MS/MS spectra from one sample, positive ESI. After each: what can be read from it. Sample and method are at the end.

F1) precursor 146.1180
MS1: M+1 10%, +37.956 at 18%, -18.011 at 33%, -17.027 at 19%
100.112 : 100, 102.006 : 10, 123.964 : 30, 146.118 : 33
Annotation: The ion is C7H16NO2+. Elutes at 4.4 min. Energy setting: 40.
Fragment ions: 100.112 = C6H14N+ (CH2O2 lost); 146.118 = C7H16NO2+ precursor

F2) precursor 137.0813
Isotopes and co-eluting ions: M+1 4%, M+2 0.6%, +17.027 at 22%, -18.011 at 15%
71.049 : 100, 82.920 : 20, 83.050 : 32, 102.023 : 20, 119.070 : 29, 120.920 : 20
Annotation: The ion is C5H13O4+. Likely class: Organooxygen compounds. Elutes at 4.4 min. Energy setting: 40.
Fragment ions: 71.049 = C4H7O+ (CH6O3 lost); 83.050 = C5H7O+ (3 H2O lost); 119.070 = C5H11O3+ (H2O lost)

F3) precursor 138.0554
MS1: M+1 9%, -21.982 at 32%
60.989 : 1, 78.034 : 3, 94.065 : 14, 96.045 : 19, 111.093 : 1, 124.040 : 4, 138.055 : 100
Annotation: The ion is C7H8NO2+. Elutes at 4.4 min. Energy setting: 40.
Fragment ions: 78.034 = C5H4N+ (C2H4O2 lost); 94.065 = C6H8N+ (CO2 lost); 96.045 = C5H6NO+ (C2H2O lost); 124.040 = C6H6NO2+ (CH2 lost); 138.055 = C7H8NO2+ precursor

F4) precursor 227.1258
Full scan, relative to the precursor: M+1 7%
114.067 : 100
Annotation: The ion is C8H15N6O2+. Elutes at 4.5 min. Energy setting: 40.
Fragment ions: 114.067 = C4H8N3O+

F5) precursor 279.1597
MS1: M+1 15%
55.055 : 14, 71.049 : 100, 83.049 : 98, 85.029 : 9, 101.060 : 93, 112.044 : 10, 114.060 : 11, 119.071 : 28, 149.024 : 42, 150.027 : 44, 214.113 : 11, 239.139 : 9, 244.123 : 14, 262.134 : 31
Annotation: The ion is C16H23O4+. Elutes at 4.5 min. Energy setting: 40.
Fragment ions: 55.055 = C4H7+; 71.049 = C4H7O+; 83.049 = C5H7O+; 85.029 = C4H5O2+; 101.060 = C5H9O2+; 119.071 = C5H11O3+; 149.024 = C8H5O3+

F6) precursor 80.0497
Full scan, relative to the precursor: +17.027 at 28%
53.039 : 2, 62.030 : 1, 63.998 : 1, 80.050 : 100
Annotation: The ion is C5H6N+. Elutes at 4.5 min. Energy setting: 40.
Fragment ions: 53.039 = C4H5+ (HCN lost); 80.050 = C5H6N+ precursor

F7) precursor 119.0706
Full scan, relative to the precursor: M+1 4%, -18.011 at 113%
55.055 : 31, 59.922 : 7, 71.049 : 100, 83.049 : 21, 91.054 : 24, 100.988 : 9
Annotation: The ion is C5H11O3+. May be an in-source fragment. Elutes at 4.5 min. Energy setting: 40.
Fragment ions: 55.055 = C4H7+ (CH2O2 + H2O lost); 71.049 = C4H7O+ (CH4O2 lost); 83.049 = C5H7O+ (2 H2O lost)

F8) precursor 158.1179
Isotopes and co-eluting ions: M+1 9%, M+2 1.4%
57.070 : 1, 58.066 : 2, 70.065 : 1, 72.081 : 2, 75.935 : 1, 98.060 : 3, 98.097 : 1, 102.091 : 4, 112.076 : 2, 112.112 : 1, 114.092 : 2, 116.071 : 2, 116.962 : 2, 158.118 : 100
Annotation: The ion is C8H16NO2+. Elutes at 4.5 min. Energy setting: 40.
Fragment ions: 57.070 = C4H9+; 58.066 = C3H8N+; 70.065 = C4H8N+ (C4H8O2 lost); 72.081 = C4H10N+ (C4H6O2 lost); 98.060 = C5H8NO+ (C3H8O lost); 98.097 = C6H12N+ (C2H4O2 lost); 102.091 = C5H12NO+ (C3H4O lost); 112.076 = C6H10NO+ (C2H6O lost); 112.112 = C7H14N+ (CH2O2 lost); 114.092 = C6H12NO+ (C2H4O lost); 116.071 = C5H10NO2+ (C3H6 lost); 158.118 = C8H16NO2+ precursor

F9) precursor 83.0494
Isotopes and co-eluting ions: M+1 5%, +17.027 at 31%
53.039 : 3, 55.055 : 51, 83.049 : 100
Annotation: The ion is C5H7O+. Elutes at 4.6 min. Energy setting: 40.
Fragment ions: 53.039 = C4H5+ (CH2O lost); 55.055 = C4H7+ (CO lost); 83.049 = C5H7O+ precursor

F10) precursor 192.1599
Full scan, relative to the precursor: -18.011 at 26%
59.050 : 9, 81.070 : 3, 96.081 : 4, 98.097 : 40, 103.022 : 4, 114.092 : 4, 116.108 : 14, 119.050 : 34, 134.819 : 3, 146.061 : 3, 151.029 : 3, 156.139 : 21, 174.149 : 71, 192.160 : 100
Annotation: Likely formula C9H21NO3 ([M+H]+, ion C9H22NO3+). Likely class: Organonitrogen compounds. Elutes at 4.8 min. Energy setting: 40.
Fragment ions: 59.050 = C3H7O+; 81.070 = C6H9+; 96.081 = C6H10N+ (C3H12O3 lost); 98.097 = C6H12N+ (C3H10O3 lost); 114.092 = C6H12NO+ (C3H10O2 lost); 116.108 = C6H14NO+ (C3H8O2 lost); 156.139 = C9H18NO+ (2 H2O lost); 174.149 = C9H20NO2+ (H2O lost); 192.160 = C9H22NO3+ precursor
Structure candidates for C9H21NO3 [M+H]+, most likely first: Triisopropanolamine, CC(O)CN(CC(C)O)CC(C)O (29%); none of these (71%)

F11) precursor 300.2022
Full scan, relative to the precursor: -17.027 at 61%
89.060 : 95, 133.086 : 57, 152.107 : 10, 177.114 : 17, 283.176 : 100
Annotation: Hexaethylene glycol, OCCOCCOCCOCCOCCOCCO; C12H26O7, [M+NH4]+. No standard was run. Elutes at 4.9 min. Energy setting: 40.
Fragment ions: 89.060 = C4H9O2+ from *CCOCCO; 133.086 = C6H13O3+ from *CCOCCOCCO; 152.107 = C9H14NO+; 283.176 = C12H27O7+ (NH3 lost)
Structure candidates for C12H26O7 [M+NH4]+, most likely first: Hexaethylene glycol, OCCOCCOCCOCCOCCOCCO (94%); none of these (6%)

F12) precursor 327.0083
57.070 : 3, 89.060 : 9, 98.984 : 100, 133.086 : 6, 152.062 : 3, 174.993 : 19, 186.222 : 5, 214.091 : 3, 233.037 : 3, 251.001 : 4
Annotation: The ion is C9H19Cl3O4P+. Elutes at 4.9 min. Energy setting: 40.
Structure candidates for C9H18Cl3O4P [M+H]+, most likely first: Tris(1-chloro-2-propyl)phosphate, CC(CCl)OP(=O)(OC(C)CCl)OC(C)CCl (28%); bis(1-chloropropan-2-yl) 2-chloropropyl phosphate, CC(Cl)COP(=O)(OC(C)CCl)OC(C)CCl (5%); Tris(2-chloropropyl) phosphate, CC(Cl)COP(=O)(OCC(C)Cl)OCC(C)Cl (4%); none of these (63%)

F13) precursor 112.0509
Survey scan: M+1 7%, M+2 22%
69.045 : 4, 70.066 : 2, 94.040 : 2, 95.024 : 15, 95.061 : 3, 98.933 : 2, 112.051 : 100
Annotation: The ion is C4H6N3O+. May be an in-source fragment. Elutes at 5.0 min. Energy setting: 40.
Fragment ions: 69.045 = C3H5N2+ (HNCO lost); 94.040 = C4H4N3+ (H2O lost); 95.024 = C4H3N2O+ (NH3 lost); 112.051 = C4H6N3O+ precursor

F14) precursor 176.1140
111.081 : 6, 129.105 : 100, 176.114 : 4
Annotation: No annotation. Elutes at 5.3 min. Energy setting: 40.

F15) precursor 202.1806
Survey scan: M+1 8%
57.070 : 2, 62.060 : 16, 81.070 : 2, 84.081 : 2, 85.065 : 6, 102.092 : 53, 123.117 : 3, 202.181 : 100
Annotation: C11H23NO2, seen as [M+H]+. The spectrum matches 4-Hydroxy-1-(2-hydroxyethyl)-2,2,6,6-tetramethylpiperidine, CC1(C)CC(O)CC(C)(C)N1CCO (MSI level 2). Elutes at 5.4 min. Energy setting: 40.
Fragment ions: 62.060 = C2H8NO+; 81.070 = C6H9+; 84.081 = C5H10N+ tetrahydropyridinium (piperidine type); 85.065 = C5H9O+; 102.092 = C5H12NO+; 123.117 = C9H15+ (C2H9NO2 lost); 202.181 = C11H24NO2+ precursor

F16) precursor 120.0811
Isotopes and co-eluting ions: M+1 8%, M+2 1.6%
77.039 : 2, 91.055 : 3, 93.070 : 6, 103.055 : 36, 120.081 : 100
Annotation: The ion is C8H10N+. Elutes at 5.4 min. Energy setting: 40.
Fragment ions: 77.039 = C6H5+ (C2H5N lost); 91.055 = C7H7+ (CH3N lost); 93.070 = C7H9+ (HCN lost); 103.055 = C8H7+ (NH3 lost); 120.081 = C8H10N+ precursor

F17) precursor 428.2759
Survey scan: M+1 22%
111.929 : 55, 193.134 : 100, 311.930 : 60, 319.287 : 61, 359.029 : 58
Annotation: Unassigned. Elutes at 5.4 min. Energy setting: 40.

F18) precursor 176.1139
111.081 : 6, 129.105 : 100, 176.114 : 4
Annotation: Not annotated. Elutes at 5.4 min. Energy setting: 40.

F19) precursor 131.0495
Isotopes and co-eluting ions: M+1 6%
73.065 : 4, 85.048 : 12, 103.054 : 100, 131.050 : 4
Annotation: The ion is C9H7O+. Elutes at 5.5 min. Energy setting: 40.
Fragment ions: 103.054 = C8H7+ (CO lost); 131.050 = C9H7O+ precursor
Structure candidates for C9H8O2 [M+H-H2O]+, most likely first: Cinnamic acid, O=C(O)C=Cc1ccccc1 (30%); none of these (70%)

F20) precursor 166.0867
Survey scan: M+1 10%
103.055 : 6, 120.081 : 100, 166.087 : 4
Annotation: Phenylalanine, C9H11NO2, [M+H]+, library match (level 2). SMILES NC(Cc1ccccc1)C(=O)O. Elutes at 5.5 min. Energy setting: 40.
Fragment ions: 103.055 = C8H7+ (CH5NO2 lost); 120.081 = C8H10N+ (CH2O2 lost); 166.087 = C9H12NO2+ precursor

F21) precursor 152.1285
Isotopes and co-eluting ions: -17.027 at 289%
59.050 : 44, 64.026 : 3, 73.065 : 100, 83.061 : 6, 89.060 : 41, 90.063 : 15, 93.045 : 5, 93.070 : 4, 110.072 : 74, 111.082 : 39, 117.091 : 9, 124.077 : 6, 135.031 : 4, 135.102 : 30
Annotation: Likely formula C6H14O3 ([M+NH4]+, ion C6H18NO3+). Likely class: Organooxygen compounds. Elutes at 5.5 min. Energy setting: 40.
Fragment ions: 59.050 = C3H7O+ (C3H11NO2 lost); 73.065 = C4H9O+ (C2H9NO2 lost); 89.060 = C4H9O2+ (C2H9NO lost); 117.091 = C6H13O2+ (H2O + NH3 lost); 135.102 = C6H15O3+ (NH3 lost)
Structure candidates for C6H14O3 [M+NH4]+, most likely first: 2-(2-Ethoxyethoxy)ethanol, CCOCCOCCO (41%); 3-(3-hydroxypropoxy)propan-1-ol, OCCCOCCCO (4%); none of these (55%)

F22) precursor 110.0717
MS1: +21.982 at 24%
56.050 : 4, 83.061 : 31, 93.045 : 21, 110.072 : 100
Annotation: The ion is C5H8N3+. May be an in-source fragment. Elutes at 5.5 min. Energy setting: 40.
Fragment ions: 56.050 = C3H6N+ (C2H2N2 lost); 83.061 = C4H7N2+ (HCN lost); 93.045 = C5H5N2+ (NH3 lost); 110.072 = C5H8N3+ precursor

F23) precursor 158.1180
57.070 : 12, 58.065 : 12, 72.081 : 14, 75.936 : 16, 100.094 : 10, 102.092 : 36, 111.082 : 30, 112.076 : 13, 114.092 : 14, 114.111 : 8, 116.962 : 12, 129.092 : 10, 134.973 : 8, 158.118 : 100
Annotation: The ion is C8H16NO2+. Elutes at 5.5 min. Energy setting: 40.
Fragment ions: 57.070 = C4H9+; 58.065 = C3H8N+; 72.081 = C4H10N+ (C4H6O2 lost); 102.092 = C5H12NO+ (C3H4O lost); 111.082 = C7H11O+ (CH5NO lost); 112.076 = C6H10NO+ (C2H6O lost); 114.092 = C6H12NO+ (C2H4O lost); 129.092 = C7H13O2+ (CH3N lost); 158.118 = C8H16NO2+ precursor

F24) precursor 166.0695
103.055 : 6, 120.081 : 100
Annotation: The ion is C9H12NS+. Elutes at 5.6 min. Energy setting: 40.
Fragment ions: 103.055 = C8H7+ (CH5NS lost); 120.081 = C8H10N+ (CH2S lost)

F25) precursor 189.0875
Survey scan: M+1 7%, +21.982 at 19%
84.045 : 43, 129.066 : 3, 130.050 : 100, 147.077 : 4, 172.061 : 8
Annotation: C7H12N2O4, seen as [M+H]+. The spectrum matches Aceglutamide, CC(=O)NC(CCC(N)=O)C(=O)O (MSI level 2). Elutes at 5.6 min. Energy setting: 40.
Fragment ions: 84.045 = C4H6NO+; 129.066 = C5H9N2O2+ (C2H4O2 lost); 130.050 = C5H8NO3+ (C2H5NO lost); 147.077 = C5H11N2O3+ (C2H2O lost); 172.061 = C7H10NO4+ (NH3 lost)

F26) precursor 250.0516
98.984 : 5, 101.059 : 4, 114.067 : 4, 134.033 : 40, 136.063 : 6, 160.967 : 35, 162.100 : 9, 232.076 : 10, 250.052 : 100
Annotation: Unknown. Elutes at 5.6 min. Energy setting: 40.

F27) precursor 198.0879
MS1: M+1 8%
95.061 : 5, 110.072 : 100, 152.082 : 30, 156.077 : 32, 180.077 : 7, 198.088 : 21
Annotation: Level 2: N-Acetylhistidine | C8H11N3O3 | [M+H]+ | CC(=O)NC(Cc1cnc[nH]1)C(=O)O. Elutes at 5.6 min. Energy setting: 40.
Fragment ions: 95.061 = C5H7N2+; 110.072 = C5H8N3+ histidine immonium; 152.082 = C7H10N3O+ (CH2O2 lost); 156.077 = C6H10N3O2+ (C2H2O lost); 180.077 = C8H10N3O2+ (H2O lost); 198.088 = C8H12N3O3+ precursor

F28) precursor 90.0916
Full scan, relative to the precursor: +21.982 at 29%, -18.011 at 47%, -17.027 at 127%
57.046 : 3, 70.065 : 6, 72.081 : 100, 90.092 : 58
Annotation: The ion is C4H12NO+. May be an in-source fragment. Elutes at 5.8 min. Energy setting: 40.
Fragment ions: 72.081 = C4H10N+ (H2O lost); 90.092 = C4H12NO+ precursor

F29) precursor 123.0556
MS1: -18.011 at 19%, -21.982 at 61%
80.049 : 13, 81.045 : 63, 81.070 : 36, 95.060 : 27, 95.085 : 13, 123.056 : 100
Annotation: Likely formula C6H6N2O ([M+H]+, ion C6H7N2O+). Elutes at 5.8 min. Energy setting: 40.
Fragment ions: 80.049 = C5H6N+ (HNCO lost); 81.045 = C4H5N2+ (C2H2O lost); 95.060 = C5H7N2+ (CO lost); 123.056 = C6H7N2O+ precursor
Structure candidates, most likely first: 2-Acetylpyrazine, CC(=O)c1cnccn1 as [M+H]+ (41%); imidazole propionate, O=C(O)CCc1c[nH]cn1 as [M+H-H2O]+ (13%); 1-pyrazin-2-ylethenol, C=C(O)c1cnccn1 as [M+H]+ (6%); none of these (40%)

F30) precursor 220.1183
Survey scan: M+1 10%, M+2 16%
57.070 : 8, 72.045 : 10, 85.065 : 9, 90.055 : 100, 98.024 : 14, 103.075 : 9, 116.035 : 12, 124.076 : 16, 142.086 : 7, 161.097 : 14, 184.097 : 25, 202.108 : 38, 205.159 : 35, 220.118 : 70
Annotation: Likely formula C9H17NO5 ([M+H]+, ion C9H18NO5+). Elutes at 5.8 min. Energy setting: 40.
Fragment ions: 57.070 = C4H9+; 72.045 = C3H6NO+; 85.065 = C5H9O+; 90.055 = C3H8NO2+; 98.024 = C4H4NO2+; 103.075 = C5H11O2+; 116.035 = C4H6NO3+; 124.076 = C7H10NO+ (C2H8O4 lost); 142.086 = C7H12NO2+ (C2H6O3 lost); 184.097 = C9H14NO3+ (2 H2O lost); 202.108 = C9H16NO4+ (H2O lost); 220.118 = C9H18NO5+ precursor
Structure candidates for C9H17NO5 [M+H]+, most likely first: pantothenic acid, CC(C)(CO)C(O)C(=O)NCCC(=O)O (43%); none of these (57%)

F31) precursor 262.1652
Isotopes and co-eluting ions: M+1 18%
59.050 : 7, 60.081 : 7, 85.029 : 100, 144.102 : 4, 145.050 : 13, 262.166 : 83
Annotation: Fragments are those of a acylcarnitine. Mass fits CAR 5:0;O, C12H23NO5, as [M+H]+. Elutes at 5.9 min. Energy setting: 40.
Fragment ions: 59.050 = C3H7O+; 60.081 = C3H10N+; 85.029 = C4H5O2+; 144.102 = C7H14NO2+; 145.050 = C6H9O4+; 262.166 = C12H24NO5+ precursor

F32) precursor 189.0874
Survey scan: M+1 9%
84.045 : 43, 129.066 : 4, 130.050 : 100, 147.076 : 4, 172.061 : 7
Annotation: [M+H]+, C7H12N2O4, CC(=O)NC(CCC(N)=O)C(=O)O, Aceglutamide [level 2]. Elutes at 5.9 min. Energy setting: 40.
Fragment ions: 84.045 = C4H6NO+; 129.066 = C5H9N2O2+ (C2H4O2 lost); 130.050 = C5H8NO3+ (C2H5NO lost); 147.076 = C5H11N2O3+ (C2H2O lost); 172.061 = C7H10NO4+ (NH3 lost)

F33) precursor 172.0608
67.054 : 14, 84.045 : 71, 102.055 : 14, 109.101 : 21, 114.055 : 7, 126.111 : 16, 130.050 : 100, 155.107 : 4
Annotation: The ion is C7H10NO4+. May be an in-source fragment. Elutes at 5.9 min. Energy setting: 40.
Fragment ions: 67.054 = C5H7+; 84.045 = C4H6NO+ (C3H4O3 lost); 102.055 = C4H8NO2+ (C3H2O2 lost); 114.055 = C5H8NO2+ (C2H2O2 lost); 130.050 = C5H8NO3+ (C2H2O lost)

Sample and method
MS platform: Thermo Q Exactive HF-X Orbitrap
Run type: pooled QC
Method: positive ion data-dependent MS/MS
Run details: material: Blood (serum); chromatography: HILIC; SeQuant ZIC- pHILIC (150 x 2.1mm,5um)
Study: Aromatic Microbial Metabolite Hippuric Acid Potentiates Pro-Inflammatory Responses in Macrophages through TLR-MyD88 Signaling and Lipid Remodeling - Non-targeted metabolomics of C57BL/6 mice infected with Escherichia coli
